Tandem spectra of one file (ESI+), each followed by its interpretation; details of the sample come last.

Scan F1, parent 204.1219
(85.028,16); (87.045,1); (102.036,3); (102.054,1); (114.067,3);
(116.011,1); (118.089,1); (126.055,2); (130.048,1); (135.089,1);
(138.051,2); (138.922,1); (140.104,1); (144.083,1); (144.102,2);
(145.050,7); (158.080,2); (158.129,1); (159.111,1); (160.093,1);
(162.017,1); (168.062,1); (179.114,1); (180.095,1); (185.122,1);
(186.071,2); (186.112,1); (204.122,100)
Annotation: Ion formula C9H18NO4+; adduct and structure open. (p = 0.99). Retention time: 0.4 min.
Fragment ions: 204.122 = precursor | 186.112 = C9H16NO3+ loss of H2O | 158.080 = C7H12NO3+ loss of C2H6O | 145.050 = C6H9O4+ loss of C3H9N | 144.102 = C7H14NO2+ loss of C2H4O2 | 130.048 = C5H8NO3+ loss of C4H10O | 126.055 = C6H8NO2+ loss of C3H10O2 | 102.054 = C4H8NO2+ | 85.028 = C4H5O2+

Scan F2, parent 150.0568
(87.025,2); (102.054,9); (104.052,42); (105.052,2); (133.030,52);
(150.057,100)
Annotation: Best structure, with high confidence: Methionine, CSCCC(N)C(=O)O (C5H11NO2S, [M+H]+). Likely class: Carboxylic acids and derivatives. (p = 0.91). Retention time: 0.4 min.
Possible structures for C5H11NO2S [M+H]+ (probability): Methionine, CSCCC(N)C(=O)O 0.91 | none of these 0.09
Fragment ions: 150.057 = precursor | 133.030 = C5H9O2S+ loss of NH3 | 104.052 = C4H10NS+ loss of CH2O2 | 102.054 = C4H8NO2+ loss of CH4S

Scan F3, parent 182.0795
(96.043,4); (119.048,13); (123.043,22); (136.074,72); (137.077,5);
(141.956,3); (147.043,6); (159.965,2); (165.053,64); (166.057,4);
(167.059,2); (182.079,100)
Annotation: Putatively Tyrosine (C9H11NO3, [M+H]+): NC(Cc1ccc(O)cc1)C(=O)O. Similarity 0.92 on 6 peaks. Retention time: 0.4 min.
Fragment ions: 182.079 = precursor | 165.053 = C9H9O3+ loss of NH3 | 147.043 = C9H7O2+ loss of H2O + NH3 | 136.074 = C8H10NO+ loss of CH2O2 | 123.043 = C7H7O2+ loss of C2H5NO | 119.048 = C8H7O+ loss of CH5NO2

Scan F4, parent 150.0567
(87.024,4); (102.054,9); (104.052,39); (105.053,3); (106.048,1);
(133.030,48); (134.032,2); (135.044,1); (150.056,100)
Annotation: Best structure, with high confidence: Methionine, CSCCC(N)C(=O)O (C5H11NO2S, [M+H]+). Likely class: Carboxylic acids and derivatives. (p = 0.91). Retention time: 0.4 min.
Possible structures for C5H11NO2S [M+H]+ (probability): Methionine, CSCCC(N)C(=O)O 0.91 | none of these 0.09
Fragment ions: 150.056 = precursor | 133.030 = C5H9O2S+ loss of NH3 | 104.052 = C4H10NS+ loss of CH2O2 | 102.054 = C4H8NO2+ loss of CH4S | 87.024 = C4H7S+ loss of CH5NO2

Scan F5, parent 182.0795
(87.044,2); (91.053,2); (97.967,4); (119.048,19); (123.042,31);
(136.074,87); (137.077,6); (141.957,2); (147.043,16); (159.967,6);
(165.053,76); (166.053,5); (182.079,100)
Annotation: Level 2: Tyrosine | C9H11NO3 | [M+H]+ | NC(Cc1ccc(O)cc1)C(=O)O. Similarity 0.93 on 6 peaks. Retention time: 0.4 min.
Fragment ions: 182.079 = precursor | 165.053 = C9H9O3+ loss of NH3 | 147.043 = C9H7O2+ loss of H2O + NH3 | 136.074 = C8H10NO+ loss of CH2O2 | 123.042 = C7H7O2+ loss of C2H5NO | 119.048 = C8H7O+ loss of CH5NO2 | 91.053 = C7H7+ loss of C2H5NO3

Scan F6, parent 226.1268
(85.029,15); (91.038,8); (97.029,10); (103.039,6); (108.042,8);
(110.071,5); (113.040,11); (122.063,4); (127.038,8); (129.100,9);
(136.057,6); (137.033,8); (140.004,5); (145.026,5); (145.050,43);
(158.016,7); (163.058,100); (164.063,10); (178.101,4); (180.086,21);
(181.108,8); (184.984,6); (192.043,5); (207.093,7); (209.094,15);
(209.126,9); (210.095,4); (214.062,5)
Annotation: Ion formula C8H20NO6+; adduct and structure open. (p = 1.00). Retention time: 0.4 min.
Fragment ions: 180.086 = C6H14NO5+ loss of C2H6O | 163.058 = C6H11O5+ loss of C2H9NO | 145.050 = C6H9O4+ loss of C2H11NO2 | 127.038 = C6H7O3+ loss of C2H13NO3 | 103.039 = C4H7O3+ | 97.029 = C5H5O2+ | 91.038 = C3H7O3+ | 85.029 = C4H5O2+

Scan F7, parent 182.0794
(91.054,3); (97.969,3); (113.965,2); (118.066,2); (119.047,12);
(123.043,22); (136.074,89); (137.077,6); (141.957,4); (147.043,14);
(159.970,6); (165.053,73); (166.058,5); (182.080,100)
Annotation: C9H11NO3, seen as [M+H]+. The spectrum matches Tyrosine, NC(Cc1ccc(O)cc1)C(=O)O (MSI level 2). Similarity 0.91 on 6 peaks. Retention time: 0.4 min.
Fragment ions: 182.080 = precursor | 165.053 = C9H9O3+ loss of NH3 | 147.043 = C9H7O2+ loss of H2O + NH3 | 136.074 = C8H10NO+ loss of CH2O2 | 123.043 = C7H7O2+ loss of C2H5NO | 119.047 = C8H7O+ loss of CH5NO2 | 91.054 = C7H7+ loss of C2H5NO3

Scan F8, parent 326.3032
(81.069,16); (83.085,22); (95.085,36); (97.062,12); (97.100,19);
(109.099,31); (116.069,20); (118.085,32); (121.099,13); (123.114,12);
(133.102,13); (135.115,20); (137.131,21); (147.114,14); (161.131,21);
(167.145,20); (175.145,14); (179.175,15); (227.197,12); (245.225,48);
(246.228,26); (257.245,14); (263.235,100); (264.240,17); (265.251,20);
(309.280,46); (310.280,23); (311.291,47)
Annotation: Ion formula C20H40NO2+; adduct and structure open. (p = 0.95). Retention time: 0.4 min.
Fragment ions: 265.251 = C18H33O+ loss of C2H7NO | 263.235 = C18H31O+ loss of C2H9NO | 257.245 = C16H33O2+ loss of C4H7N | 245.225 = C18H29+ loss of C2H11NO2 | 227.197 = C14H27O2+ loss of C6H13N | 175.145 = C13H19+ | 161.131 = C12H17+ | 147.114 = C11H15+ | 137.131 = C10H17+ | 135.115 = C10H15+ | 121.099 = C9H13+ | 109.099 = C8H13+ | 97.100 = C7H13+ | 97.062 = C6H9O+ | 95.085 = C7H11+ | 83.085 = C6H11+ | 81.069 = C6H9+

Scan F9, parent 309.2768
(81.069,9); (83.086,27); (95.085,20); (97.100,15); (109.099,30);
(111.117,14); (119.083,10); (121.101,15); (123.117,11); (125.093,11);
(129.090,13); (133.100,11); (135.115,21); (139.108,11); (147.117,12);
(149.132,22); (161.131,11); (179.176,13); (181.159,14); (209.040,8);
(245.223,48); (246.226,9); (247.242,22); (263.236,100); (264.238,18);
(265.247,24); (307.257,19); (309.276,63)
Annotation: Ion formula C20H37O2+; adduct and structure open. (p = 0.99). Retention time: 0.4 min.
Fragment ions: 309.276 = precursor | 263.236 = C18H31O+ loss of C2H6O | 247.242 = C18H31+ loss of C2H6O2 | 245.223 = C18H29+ loss of C2H8O2 | 181.159 = C12H21O+ | 179.176 = C13H23+ | 161.131 = C12H17+ | 149.132 = C11H17+ | 147.117 = C11H15+ | 135.115 = C10H15+ | 133.100 = C10H13+ | 129.090 = C7H13O2+ | 123.117 = C9H15+ | 121.101 = C9H13+ | 119.083 = C9H11+ | 111.117 = C8H15+ | 109.099 = C8H13+ | 97.100 = C7H13+ | 95.085 = C7H11+ | 83.086 = C6H11+ | 81.069 = C6H9+

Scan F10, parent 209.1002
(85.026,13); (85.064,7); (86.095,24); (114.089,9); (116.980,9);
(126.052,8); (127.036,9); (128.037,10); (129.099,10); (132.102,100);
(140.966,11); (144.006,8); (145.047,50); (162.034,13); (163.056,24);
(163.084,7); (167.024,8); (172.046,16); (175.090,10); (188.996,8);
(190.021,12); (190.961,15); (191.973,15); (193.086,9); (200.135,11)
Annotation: Unknown. Retention time: 0.6 min.

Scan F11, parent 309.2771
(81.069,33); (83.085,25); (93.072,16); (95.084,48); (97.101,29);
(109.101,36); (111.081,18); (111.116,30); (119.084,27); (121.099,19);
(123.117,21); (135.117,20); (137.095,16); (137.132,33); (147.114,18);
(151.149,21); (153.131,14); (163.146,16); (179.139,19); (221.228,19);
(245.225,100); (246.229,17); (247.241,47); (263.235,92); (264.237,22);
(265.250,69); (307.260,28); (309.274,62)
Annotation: Ion formula C20H37O2+; adduct and structure open. (p = 0.99). Retention time: 1.0 min.
Fragment ions: 309.274 = precursor | 265.250 = C18H33O+ loss of C2H4O | 263.235 = C18H31O+ loss of C2H6O | 247.241 = C18H31+ loss of C2H6O2 | 245.225 = C18H29+ loss of C2H8O2 | 163.146 = C12H19+ | 147.114 = C11H15+ | 137.132 = C10H17+ | 137.095 = C9H13O+ | 135.117 = C10H15+ | 123.117 = C9H15+ | 121.099 = C9H13+ | 119.084 = C9H11+ | 111.116 = C8H15+ | 109.101 = C8H13+ | 97.101 = C7H13+ | 95.084 = C7H11+ | 83.085 = C6H11+ | 81.069 = C6H9+

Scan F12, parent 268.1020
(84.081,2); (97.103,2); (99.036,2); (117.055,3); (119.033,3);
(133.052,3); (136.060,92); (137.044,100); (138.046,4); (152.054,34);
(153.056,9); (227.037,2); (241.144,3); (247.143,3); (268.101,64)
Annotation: C10H14N5O4+; most likely C10H13N5O4 as [M+H]+. No structure assigned. (p = 0.94). Retention time: 1.0 min.
Possible structures for C10H13N5O4 [M+H]+ (probability): 2'-Deoxyguanosine, N=c1nc(O)c2ncn(C3CC(O)C(CO)O3)c2[nH]1 0.14 | none of these 0.86
Fragment ions: 268.101 = precursor | 137.044 = C5H5N4O+ | 136.060 = C5H6N5+

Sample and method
Source: Mus musculus
Mass spectrometer: maXis
Preparation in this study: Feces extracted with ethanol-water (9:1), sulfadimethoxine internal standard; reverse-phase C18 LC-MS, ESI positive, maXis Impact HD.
Sample: genotype: wild type; time: 11 months; material: feces; extract: ethanol-water (9:1); treatment: normal chow diet; antibiotics: none; health: NASH,lean, adenomas; method: reverse phase C18, ESI positive, maXis Impact HD; strain: C57Bl/6
Project: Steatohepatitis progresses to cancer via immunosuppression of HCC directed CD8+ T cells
